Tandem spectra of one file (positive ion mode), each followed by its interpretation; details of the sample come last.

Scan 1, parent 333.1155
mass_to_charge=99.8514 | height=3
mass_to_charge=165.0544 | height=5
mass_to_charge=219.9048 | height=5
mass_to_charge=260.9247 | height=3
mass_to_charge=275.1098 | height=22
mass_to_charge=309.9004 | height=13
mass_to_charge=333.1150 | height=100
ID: Not annotated. Retention time: 2.9 min.

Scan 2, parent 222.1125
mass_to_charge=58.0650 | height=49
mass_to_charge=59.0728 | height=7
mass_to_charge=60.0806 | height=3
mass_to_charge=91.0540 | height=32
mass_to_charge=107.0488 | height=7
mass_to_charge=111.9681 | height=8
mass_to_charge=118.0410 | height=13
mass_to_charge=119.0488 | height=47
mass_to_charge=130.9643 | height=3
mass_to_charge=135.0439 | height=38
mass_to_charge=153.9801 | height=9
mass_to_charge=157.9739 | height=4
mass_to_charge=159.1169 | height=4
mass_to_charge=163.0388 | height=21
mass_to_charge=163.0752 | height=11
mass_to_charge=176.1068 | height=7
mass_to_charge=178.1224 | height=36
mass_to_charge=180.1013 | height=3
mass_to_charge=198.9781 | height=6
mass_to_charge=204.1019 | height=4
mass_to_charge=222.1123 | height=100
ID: Ion formula C12H16NO3+; adduct and structure open. Confidence 1.00. Retention time: 3.0 min.
Annotated peaks: 58.0650 C3H8N+; 60.0806 C3H10N+; 91.0540 C7H7+; 107.0488 C7H7O+; 118.0410 C8H6O+•; 119.0488 C8H7O+; 135.0439 C8H7O2+ (C4H9NO lost); 163.0388 C9H7O3+ (C3H9N lost); 163.0752 C10H11O2+ (C2H5NO lost); 176.1068 C11H14NO+ (CH2O2 lost); 178.1224 C11H16NO+ (CO2 lost); 180.1013 C10H14NO2+ (C2H2O lost); 204.1019 C12H14NO2+ (H2O lost); 222.1123 C12H16NO3+ (precursor)

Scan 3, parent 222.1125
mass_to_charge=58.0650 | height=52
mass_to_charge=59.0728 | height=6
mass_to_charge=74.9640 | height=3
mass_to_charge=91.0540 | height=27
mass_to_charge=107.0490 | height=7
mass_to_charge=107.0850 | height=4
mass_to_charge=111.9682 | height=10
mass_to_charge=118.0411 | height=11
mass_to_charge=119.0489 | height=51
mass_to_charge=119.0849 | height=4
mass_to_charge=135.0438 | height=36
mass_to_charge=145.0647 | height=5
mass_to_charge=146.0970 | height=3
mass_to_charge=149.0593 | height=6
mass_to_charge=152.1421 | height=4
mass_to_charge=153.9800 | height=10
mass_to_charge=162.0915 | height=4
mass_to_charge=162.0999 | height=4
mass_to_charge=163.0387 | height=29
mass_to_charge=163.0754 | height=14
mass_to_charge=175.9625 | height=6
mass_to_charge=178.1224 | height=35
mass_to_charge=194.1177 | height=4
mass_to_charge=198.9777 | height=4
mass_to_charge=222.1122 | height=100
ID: Ion formula C12H16NO3+; adduct and structure open. Confidence 1.00. Retention time: 3.1 min.
Annotated peaks: 58.0650 C3H8N+; 91.0540 C7H7+; 107.0490 C7H7O+; 107.0850 C8H11+; 118.0411 C8H6O+•; 119.0489 C8H7O+; 119.0849 C9H11+; 135.0438 C8H7O2+ (C4H9NO lost); 145.0647 C10H9O+ (C2H7NO2 lost); 146.0970 C10H12N+ (C2H4O3 lost); 149.0593 C9H9O2+ (C3H7NO lost); 162.0915 C10H12NO+ (C2H4O2 lost); 163.0387 C9H7O3+ (C3H9N lost); 163.0754 C10H11O2+ (C2H5NO lost); 178.1224 C11H16NO+ (CO2 lost); 194.1177 C11H16NO2+ (CO lost); 222.1122 C12H16NO3+ (precursor)

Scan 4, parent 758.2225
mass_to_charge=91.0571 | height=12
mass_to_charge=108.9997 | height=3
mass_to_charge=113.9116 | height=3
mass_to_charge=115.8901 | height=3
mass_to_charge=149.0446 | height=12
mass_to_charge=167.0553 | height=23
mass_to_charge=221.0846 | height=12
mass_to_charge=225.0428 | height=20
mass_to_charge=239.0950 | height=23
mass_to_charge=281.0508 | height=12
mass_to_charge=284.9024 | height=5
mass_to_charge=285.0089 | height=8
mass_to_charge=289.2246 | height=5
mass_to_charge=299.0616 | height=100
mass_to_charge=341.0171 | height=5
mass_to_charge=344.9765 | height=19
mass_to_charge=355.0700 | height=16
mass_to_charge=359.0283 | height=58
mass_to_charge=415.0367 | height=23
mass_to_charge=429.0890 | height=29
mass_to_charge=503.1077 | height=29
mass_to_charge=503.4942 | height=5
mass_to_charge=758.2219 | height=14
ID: Unknown. Retention time: 3.1 min.

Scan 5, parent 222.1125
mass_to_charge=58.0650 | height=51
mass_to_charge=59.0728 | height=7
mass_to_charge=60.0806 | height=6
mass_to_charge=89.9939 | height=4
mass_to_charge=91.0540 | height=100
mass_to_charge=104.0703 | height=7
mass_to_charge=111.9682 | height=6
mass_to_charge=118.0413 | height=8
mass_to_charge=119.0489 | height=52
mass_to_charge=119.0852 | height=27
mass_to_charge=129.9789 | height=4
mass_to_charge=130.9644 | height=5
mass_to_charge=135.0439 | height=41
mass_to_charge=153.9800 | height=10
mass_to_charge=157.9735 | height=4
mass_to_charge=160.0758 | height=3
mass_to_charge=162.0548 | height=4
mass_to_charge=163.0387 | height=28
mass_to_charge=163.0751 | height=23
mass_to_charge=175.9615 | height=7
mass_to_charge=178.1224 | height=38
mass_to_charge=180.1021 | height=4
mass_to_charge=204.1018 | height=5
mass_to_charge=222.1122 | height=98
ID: Ion formula C12H16NO3+; adduct and structure open. Confidence 0.99. Retention time: 3.2 min.
Annotated peaks: 58.0650 C3H8N+; 60.0806 C3H10N+; 91.0540 C7H7+; 104.0703 C4H10NO2+; 119.0489 C8H7O+; 119.0852 C9H11+; 135.0439 C8H7O2+ (C4H9NO lost); 163.0387 C9H7O3+ (C3H9N lost); 163.0751 C10H11O2+ (C2H5NO lost); 178.1224 C11H16NO+ (CO2 lost); 204.1018 C12H14NO2+ (H2O lost); 222.1122 C12H16NO3+ (precursor)

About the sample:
Acquired on: Orbitrap Fusion Lumos
This injection: run type: blank; method: positive mode, MS2, Orbitrap Fusion Lumos
Title: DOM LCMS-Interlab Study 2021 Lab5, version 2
